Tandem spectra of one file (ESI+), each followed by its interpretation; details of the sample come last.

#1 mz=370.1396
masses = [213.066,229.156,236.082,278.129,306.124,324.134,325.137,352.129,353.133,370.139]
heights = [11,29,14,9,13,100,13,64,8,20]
assignment = ["C12H9N2O2+","","C14H10N3O+","C17H16N3O+ (C2H4O4 lost)","C18H16N3O2+ (CH2O2 + H2O lost)","C18H18N3O3+ (CH2O2 lost)","","C19H18N3O4+ (H2O lost)","","precursor"]
Annotation: Likely formula C19H19N3O5 ([M+H]+, ion C19H20N3O5+). Estimated probability 0.98. Retention 313 s.

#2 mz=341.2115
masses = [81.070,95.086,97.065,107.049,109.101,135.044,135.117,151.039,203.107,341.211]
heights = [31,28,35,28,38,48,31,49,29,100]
assignment = ["C6H9+","C7H11+","C6H9O+","C7H7O+","C8H13+","C8H7O2+","C10H15+","C8H7O3+","C13H15O2+","precursor"]
Annotation: Ion formula C22H29O3+; adduct and structure open. Estimated probability 1.00. Retention 314 s.

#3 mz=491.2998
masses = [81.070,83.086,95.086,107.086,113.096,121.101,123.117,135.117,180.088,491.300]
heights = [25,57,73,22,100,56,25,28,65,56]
assignment = ["C6H9+","C6H11+","C7H11+","C8H11+","C7H13O+","","C9H15+","C10H15+","","precursor"]
Annotation: Ion formula C28H43O7+; adduct and structure open. Estimated probability 0.93. Retention 314 s.

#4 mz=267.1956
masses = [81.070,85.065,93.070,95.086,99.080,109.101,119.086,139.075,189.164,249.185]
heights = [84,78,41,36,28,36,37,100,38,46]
assignment = ["C6H9+","C5H9O+","C7H9+","C7H11+","C6H11O+","C8H13+","C9H11+","C8H11O2+","C14H21+ (C2H6O3 lost)","C16H25O2+ (H2O lost)"]
Annotation: Ion formula C16H27O3+; adduct and structure open. Estimated probability 1.00. Retention 314 s.

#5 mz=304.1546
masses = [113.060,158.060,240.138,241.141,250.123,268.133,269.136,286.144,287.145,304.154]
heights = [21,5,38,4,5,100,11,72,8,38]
assignment = ["C6H9O2+","C10H8NO+","C16H18NO+ (CH2O2 + H2O lost)","","C17H16NO+ (3 H2O lost)","C17H18NO2+ (2 H2O lost)","","C17H20NO3+ (H2O lost)","","precursor"]
Annotation: Ion formula C17H22NO4+; adduct and structure open. Estimated probability 1.00. Retention 315 s.

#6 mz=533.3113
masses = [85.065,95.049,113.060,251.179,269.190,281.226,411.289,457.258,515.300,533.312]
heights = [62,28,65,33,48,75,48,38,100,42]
assignment = ["C5H9O+","C6H7O+","C6H9O2+","C19H23+","C19H25O+","C21H29+","C27H39O3+","C27H37O6+ (C3H8O2 lost)","C30H43O7+ (H2O lost)","precursor"]
Annotation: Ion formula C30H45O8+; adduct and structure open. Estimated probability 0.99. Retention 315 s.

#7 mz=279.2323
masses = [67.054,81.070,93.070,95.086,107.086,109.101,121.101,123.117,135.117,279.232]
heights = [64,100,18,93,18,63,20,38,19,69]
assignment = ["C5H7+","C6H9+","C7H9+","C7H11+","C8H11+","C8H13+","","C9H15+","C10H15+","precursor"]
Annotation: Ion formula C18H31O2+; adduct and structure open. Likely class: Fatty Acyls. Estimated probability 1.00. Retention 316 s.

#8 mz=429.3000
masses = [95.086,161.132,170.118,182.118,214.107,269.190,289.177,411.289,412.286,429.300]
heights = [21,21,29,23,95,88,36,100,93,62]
assignment = ["C7H11+","C12H17+","","","","C19H25O+","","C27H39O3+ (H2O lost)","","precursor"]
Annotation: Likely formula C27H40O4 ([M+H]+, ion C27H41O4+). Likely class: Steroids and steroid derivatives. Estimated probability 0.95. Retention 317 s.
Candidates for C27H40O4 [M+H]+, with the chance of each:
  CC1C2C(CC3C4CCC5=CC(=O)CCC5(C)C4CCC32C)OC12CCC(C)(CO)O2 (in silico): 0.06
  CC1C2C(CC3C4CC=C5CC(=O)CCC5(C)C4CCC32C)OC12CCC(C)(O)CO2: 0.04
  CC(CCC1OC2CC3C4CCC5=CC(=O)CCC5(C)C4CCC3(C)C2C1C)C(=O)O: 0.04
  not listed: 0.86

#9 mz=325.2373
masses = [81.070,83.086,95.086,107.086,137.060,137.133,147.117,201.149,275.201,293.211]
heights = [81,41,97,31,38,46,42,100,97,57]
assignment = ["C6H9+","C6H11+","C7H11+","C8H11+","C8H9O2+","C10H17+","C11H15+","C11H21O3+","C18H27O2+ (CH6O2 lost)","C18H29O3+ (CH4O lost)"]
Annotation: Likely formula C19H32O4 ([M+H]+, ion C19H33O4+). Estimated probability 0.82. Retention 317 s.

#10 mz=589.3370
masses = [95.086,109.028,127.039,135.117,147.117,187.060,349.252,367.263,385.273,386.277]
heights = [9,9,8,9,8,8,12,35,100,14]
assignment = ["C7H11+","C6H5O2+","C6H7O3+","C10H15+","C11H15+","C8H11O5+","C25H33O+","C25H35O2+","C25H37O3+",""]
Annotation: Ion formula C33H49O9+; adduct and structure open. Estimated probability 0.96. Retention 317 s.

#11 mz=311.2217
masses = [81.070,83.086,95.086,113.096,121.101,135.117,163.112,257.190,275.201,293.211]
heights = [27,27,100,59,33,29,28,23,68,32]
assignment = ["C6H9+","C6H11+","C7H11+","C7H13O+","","C10H15+","C11H15O+","C18H25O+ (3 H2O lost)","C18H27O2+ (2 H2O lost)","C18H29O3+ (H2O lost)"]
Annotation: Ion formula C18H31O4+; adduct and structure open. Likely class: Fatty Acyls. Estimated probability 1.00. Retention 318 s.

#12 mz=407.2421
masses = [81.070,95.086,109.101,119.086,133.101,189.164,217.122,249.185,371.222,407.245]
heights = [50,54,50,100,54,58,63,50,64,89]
assignment = ["C6H9+","C7H11+","C8H13+","C9H11+","","C14H21+","C14H17O2+","C16H25O2+","C23H31O4+ (2 H2O lost)","precursor"]
Annotation: Likely formula C23H34O6 ([M+H]+, ion C23H35O6+). Estimated probability 0.83. Retention 319 s.

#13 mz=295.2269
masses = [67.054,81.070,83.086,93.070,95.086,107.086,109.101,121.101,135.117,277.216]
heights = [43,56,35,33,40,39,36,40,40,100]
assignment = ["C5H7+","C6H9+","C6H11+","C7H9+","C7H11+","C8H11+","C8H13+","","C10H15+","C18H29O2+ (H2O lost)"]
Annotation: Ion formula C18H31O3+; adduct and structure open. Estimated probability 1.00. Retention 321 s.

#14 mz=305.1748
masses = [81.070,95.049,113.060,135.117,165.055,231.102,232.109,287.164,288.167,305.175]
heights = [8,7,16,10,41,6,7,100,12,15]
assignment = ["C6H9+","C6H7O+","C6H9O2+","C10H15+","C9H9O3+","C14H15O3+ (C4H10O lost)","","C18H23O3+ (H2O lost)","","precursor"]
Annotation: Ion formula C18H25O4+; adduct and structure open. Estimated probability 1.00. Retention 321 s.

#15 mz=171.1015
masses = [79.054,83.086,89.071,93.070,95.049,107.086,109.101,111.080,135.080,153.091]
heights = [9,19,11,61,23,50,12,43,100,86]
assignment = ["C6H7+ (C3H8O3 lost)","C6H11+ (C3H4O3 lost)","","C7H9+ (C2H6O3 lost)","C6H7O+ (C3H8O2 lost)","C8H11+ (CH2O2 + H2O lost)","","C7H11O+ (C2H4O2 lost)","C9H11O+ (2 H2O lost)","C9H13O2+ (H2O lost)"]
Annotation: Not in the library, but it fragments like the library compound (CC=CC(CC(=O)O)CC(=O)O) offset by -1.9793 = +CH2 -O. So [M+H]+ of C9H14O3. The formula is firmer than the structure. Retention 322 s.

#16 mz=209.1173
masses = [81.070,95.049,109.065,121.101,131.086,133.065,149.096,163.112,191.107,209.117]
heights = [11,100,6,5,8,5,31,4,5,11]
assignment = ["C6H9+","C6H7O+","C7H9O+","","C10H11+ (C2H6O3 lost)","C9H9O+ (C3H8O2 lost)","C10H13O+ (C2H4O2 lost)","","C12H15O2+ (H2O lost)","precursor"]
Annotation: Ion formula C12H17O3+; adduct and structure open. Estimated probability 1.00. Retention 323 s.

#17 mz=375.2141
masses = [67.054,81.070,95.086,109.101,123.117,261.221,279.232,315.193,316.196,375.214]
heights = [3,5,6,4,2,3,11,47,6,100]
assignment = ["C5H7+","C6H9+","C7H11+","C8H13+","C9H15+","C18H29O+","C18H31O2+ (C2HNaO3 lost)","C18H28NaO3+ (C2H4O2 lost)","","precursor"]
Annotation: Likely formula C20H32O5 ([M+Na]+, ion C20H32NaO5+). Estimated probability 0.99. Retention 323 s.

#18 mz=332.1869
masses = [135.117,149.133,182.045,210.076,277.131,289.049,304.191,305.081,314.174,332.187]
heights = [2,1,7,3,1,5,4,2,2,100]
assignment = ["C10H15+","C11H17+","C8H8NO4+","C10H12NO4+","C15H19NO4+•","","C18H26NO3+ (CO lost)","","C19H24NO3+ (H2O lost)","precursor"]
Annotation: Ion formula C19H26NO4+; adduct and structure open. Estimated probability 0.93. Retention 323 s.

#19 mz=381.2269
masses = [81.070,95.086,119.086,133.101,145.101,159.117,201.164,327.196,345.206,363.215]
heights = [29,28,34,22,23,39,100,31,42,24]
assignment = ["C6H9+","C7H11+","C9H11+","","C11H13+","C12H15+","C15H21+","C21H27O3+ (3 H2O lost)","C21H29O4+ (2 H2O lost)",""]
Annotation: Ion formula C21H33O6+; adduct and structure open. Estimated probability 0.92. Retention 323 s.

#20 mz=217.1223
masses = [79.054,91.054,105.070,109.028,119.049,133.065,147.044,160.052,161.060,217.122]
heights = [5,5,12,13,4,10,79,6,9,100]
assignment = ["C6H7+","C7H7+","C8H9+","C6H5O2+","C8H7O+ (C6H10O lost)","C9H9O+ (C5H8O lost)","C9H7O2+ (C5H10 lost)","","C10H9O2+ (C4H8 lost)","precursor"]
Annotation: Ion formula C14H17O2+; adduct and structure open. Estimated probability 0.99. Retention 324 s.

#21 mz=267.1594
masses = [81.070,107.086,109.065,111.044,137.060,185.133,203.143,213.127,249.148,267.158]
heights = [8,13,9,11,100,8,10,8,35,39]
assignment = ["C6H9+","C8H11+","C7H9O+","C6H7O2+","C8H9O2+","C14H17+ (CH6O4 lost)","C14H19O+ (CH2O2 + H2O lost)","C15H17O+ (3 H2O lost)","","precursor"]
Annotation: Ion formula C15H23O4+; adduct and structure open. Estimated probability 1.00. Retention 325 s.

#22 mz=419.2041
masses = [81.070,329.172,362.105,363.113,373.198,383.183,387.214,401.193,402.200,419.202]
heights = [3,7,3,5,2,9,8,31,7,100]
assignment = ["C6H9+","C18H26NaO4+ (C3H6O3 lost)","","","C20H30NaO5+ (CH2O2 lost)","","","C21H30NaO6+ (H2O lost)","C21H31NaO6+•","precursor"]
Annotation: Likely formula C21H32O7 ([M+Na]+, ion C21H32NaO7+). Estimated probability 0.93. Retention 326 s.

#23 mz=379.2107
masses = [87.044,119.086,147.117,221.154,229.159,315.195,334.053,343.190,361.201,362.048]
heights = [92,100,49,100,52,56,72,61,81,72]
assignment = ["C4H7O2+","C9H11+","C11H15+","C14H21O2+","C16H21O+","C20H27O3+ (CH2O2 + H2O lost)","","C21H27O4+ (2 H2O lost)","C21H29O5+ (H2O lost)",""]
Annotation: Ion formula C21H31O6+; adduct and structure open. Estimated probability 1.00. Retention 326 s.
Candidates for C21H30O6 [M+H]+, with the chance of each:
  Tricycloalterfurene F, CC(=CC1CC2(C)OC3=C(CC2O1)C(=O)C(O)CC3)CCCC(C)C(=O)O: 0.07
  Tricycloalterfurene E, CC(=CC1CC2(C)OC3=C(CC2O1)C(=O)CCC3O)CCCC(C)C(=O)O: 0.03
  not listed: 0.90

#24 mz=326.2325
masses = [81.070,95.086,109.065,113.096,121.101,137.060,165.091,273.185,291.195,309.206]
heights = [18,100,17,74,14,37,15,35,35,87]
assignment = ["C6H9+","C7H11+","C7H9O+","C7H13O+","","C8H9O2+","C10H13O2+","C18H25O2+ (2 H2O + NH3 lost)","C18H27O3+ (H2O + NH3 lost)","C18H29O4+ (NH3 lost)"]
Annotation: Likely formula C18H28O4 ([M+NH4]+, ion C18H32NO4+). Estimated probability 0.96. Retention 327 s.

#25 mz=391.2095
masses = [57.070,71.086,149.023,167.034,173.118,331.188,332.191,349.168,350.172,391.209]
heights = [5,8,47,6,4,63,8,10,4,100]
assignment = ["C4H9+","C5H11+","C8H5O3+","C8H7O4+","C9H17O3+","C18H28NaO4+ (C2H4O2 lost)","","","","precursor"]
Annotation: Likely formula C20H32O6 ([M+Na]+, ion C20H32NaO6+). Estimated probability 0.97. Retention 328 s.

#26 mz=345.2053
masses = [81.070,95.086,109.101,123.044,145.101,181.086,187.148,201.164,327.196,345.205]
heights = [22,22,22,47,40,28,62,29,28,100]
assignment = ["C6H9+","C7H11+","C8H13+","C7H7O2+","C11H13+","C10H13O3+","C14H19+","C15H21+","C21H27O3+ (H2O lost)","precursor"]
Annotation: Ion formula C21H29O4+; adduct and structure open. Estimated probability 1.00. Retention 329 s.

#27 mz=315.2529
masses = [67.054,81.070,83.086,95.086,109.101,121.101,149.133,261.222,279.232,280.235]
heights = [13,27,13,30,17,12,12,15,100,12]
assignment = ["C5H7+","C6H9+","C6H11+","C7H11+","C8H13+","","C11H17+","C18H29O+ (3 H2O lost)","C18H31O2+ (2 H2O lost)",""]
Annotation: Likely formula C18H34O4 ([M+H]+, ion C18H35O4+). Estimated probability 0.80. Retention 329 s.
Candidates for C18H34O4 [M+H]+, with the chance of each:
  18-hydroxy-(9,10)-epoxy-octadecanoate, O=C(O)CCCCCCCC1OC1CCCCCCCCO: 0.10
  not listed: 0.90

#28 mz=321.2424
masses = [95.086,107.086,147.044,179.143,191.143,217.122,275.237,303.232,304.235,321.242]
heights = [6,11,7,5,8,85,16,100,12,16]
assignment = ["C7H11+","C8H11+","C9H7O2+","C12H19O+","C13H19O+","","C19H31O+ (CH2O2 lost)","C20H31O2+ (H2O lost)","","precursor"]
Annotation: Ion formula C20H33O3+; adduct and structure open. May be an in-source fragment. Estimated probability 1.00. Retention 330 s.

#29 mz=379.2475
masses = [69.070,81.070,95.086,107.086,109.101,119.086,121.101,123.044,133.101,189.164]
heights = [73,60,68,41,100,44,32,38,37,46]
assignment = ["C5H9+","C6H9+","C7H11+","C8H11+","C8H13+","C9H11+","","C7H7O2+","","C14H21+"]
Annotation: Likely formula C22H34O5 ([M+H]+, ion C22H35O5+). Likely class: Prenol lipids. Estimated probability 0.86. Retention 330 s.

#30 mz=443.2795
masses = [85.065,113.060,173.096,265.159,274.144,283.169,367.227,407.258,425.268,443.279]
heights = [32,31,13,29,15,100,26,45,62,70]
assignment = ["C5H9O+","C6H9O2+","C12H13O+","C19H21O+","","C19H23O2+","C24H31O3+ (C3H8O2 lost)","C27H35O3+ (2 H2O lost)","C27H37O4+ (H2O lost)","precursor"]
Annotation: Ion formula C27H39O5+; adduct and structure open. Estimated probability 1.00. Retention 330 s.

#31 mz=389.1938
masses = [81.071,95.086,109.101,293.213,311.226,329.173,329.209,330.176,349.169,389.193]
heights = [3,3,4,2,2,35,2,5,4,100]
assignment = ["C6H9+","C7H11+","C8H13+","","","C18H26NaO4+ (C2H4O2 lost)","","","","precursor"]
Annotation: Likely formula C20H30O6 ([M+Na]+, ion C20H30NaO6+). Estimated probability 0.97. Retention 330 s.

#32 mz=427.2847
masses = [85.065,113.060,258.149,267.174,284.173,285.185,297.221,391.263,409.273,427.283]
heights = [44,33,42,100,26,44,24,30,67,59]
assignment = ["C5H9O+","C6H9O2+","","C19H23O+","","C19H25O2+","C21H29O+","C27H35O2+ (2 H2O lost)","C27H37O3+ (H2O lost)","precursor"]
Annotation: Ion formula C27H39O4+; adduct and structure open. Likely class: Steroids and steroid derivatives. Estimated probability 0.99. Retention 332 s.

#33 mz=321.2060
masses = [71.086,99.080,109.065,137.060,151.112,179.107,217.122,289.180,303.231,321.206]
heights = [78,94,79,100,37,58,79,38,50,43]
assignment = ["C5H11+","C6H11O+","C7H9O+","C8H9O2+","C10H15O+","C11H15O2+","C14H17O2+","C18H25O3+ (CH4O lost)","","precursor"]
Annotation: Ion formula C19H29O4+; adduct and structure open. Estimated probability 1.00. Retention 333 s.

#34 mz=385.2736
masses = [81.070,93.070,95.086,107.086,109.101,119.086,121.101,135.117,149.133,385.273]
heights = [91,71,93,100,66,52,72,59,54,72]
assignment = ["C6H9+","C7H9+","C7H11+","C8H11+","C8H13+","C9H11+","","C10H15+","C11H17+","precursor"]
Annotation: Ion formula C25H37O3+; adduct and structure open. Likely class: Prenol lipids. Estimated probability 1.00. Retention 333 s.

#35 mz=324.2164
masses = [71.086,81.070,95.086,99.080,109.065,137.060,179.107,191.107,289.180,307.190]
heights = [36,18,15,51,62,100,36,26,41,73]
assignment = ["C5H11+","C6H9+","C7H11+","C6H11O+","C7H9O+","C8H9O2+","C11H15O2+","C12H15O2+","C18H25O3+ (H2O + NH3 lost)","C18H27O4+ (NH3 lost)"]
Annotation: Likely formula C18H26O4 ([M+NH4]+, ion C18H30NO4+). Estimated probability 0.87. Retention 333 s.

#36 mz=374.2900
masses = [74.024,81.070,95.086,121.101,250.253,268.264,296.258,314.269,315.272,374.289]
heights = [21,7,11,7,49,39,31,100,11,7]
assignment = ["C2H4NO2+","C6H9+","C7H11+","","C17H32N+","C17H34NO+","C18H34NO2+ (C2H6O3 lost)","C18H36NO3+ (C2H4O2 lost)","","precursor"]
Annotation: Likely formula C20H39NO5 ([M+H]+, ion C20H40NO5+). Likely class: Carboxylic acids and derivatives. Estimated probability 0.96. Retention 334 s.
Candidates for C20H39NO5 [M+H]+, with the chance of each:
  CCCCCCCCCCCCCC(CC(O)C(N)C(=O)O)OC(C)=O (in silico): 0.12
  not listed: 0.88

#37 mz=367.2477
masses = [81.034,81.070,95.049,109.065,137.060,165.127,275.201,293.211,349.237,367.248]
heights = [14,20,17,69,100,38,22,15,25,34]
assignment = ["C5H5O+","C6H9+","C6H7O+","C7H9O+","C8H9O2+","C11H17O+","C18H27O2+ (C3H8O3 lost)","C18H29O3+ (C3H6O2 lost)","C21H33O4+ (H2O lost)","precursor"]
Annotation: Ion formula C21H35O5+; adduct and structure open. Estimated probability 0.99. Retention 335 s.

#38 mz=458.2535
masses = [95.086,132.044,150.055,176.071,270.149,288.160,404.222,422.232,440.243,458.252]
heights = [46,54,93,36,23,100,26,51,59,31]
assignment = ["C7H11+","C8H6NO+","C8H8NO2+","C10H10NO2+","C17H20NO2+","C17H22NO3+","C26H30NO3+ (3 H2O lost)","C26H32NO4+ (2 H2O lost)","C26H34NO5+ (H2O lost)","precursor"]
Annotation: Ion formula C26H36NO6+; adduct and structure open. Estimated probability 0.98. Retention 335 s.

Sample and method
Organism or sample type: Alternaria
Acquired on: Q Exactive
Study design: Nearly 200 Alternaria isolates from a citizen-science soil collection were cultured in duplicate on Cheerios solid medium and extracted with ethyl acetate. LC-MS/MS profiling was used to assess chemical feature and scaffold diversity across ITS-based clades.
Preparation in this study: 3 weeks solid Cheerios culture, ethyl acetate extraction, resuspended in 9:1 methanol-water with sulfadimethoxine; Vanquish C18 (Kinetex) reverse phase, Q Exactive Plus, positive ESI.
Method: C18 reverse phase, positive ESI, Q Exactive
Material: fungal culture extract
Extract: ethyl acetate
Time: 3 weeks
Title: Chemical and Genetic Fungal Diversity
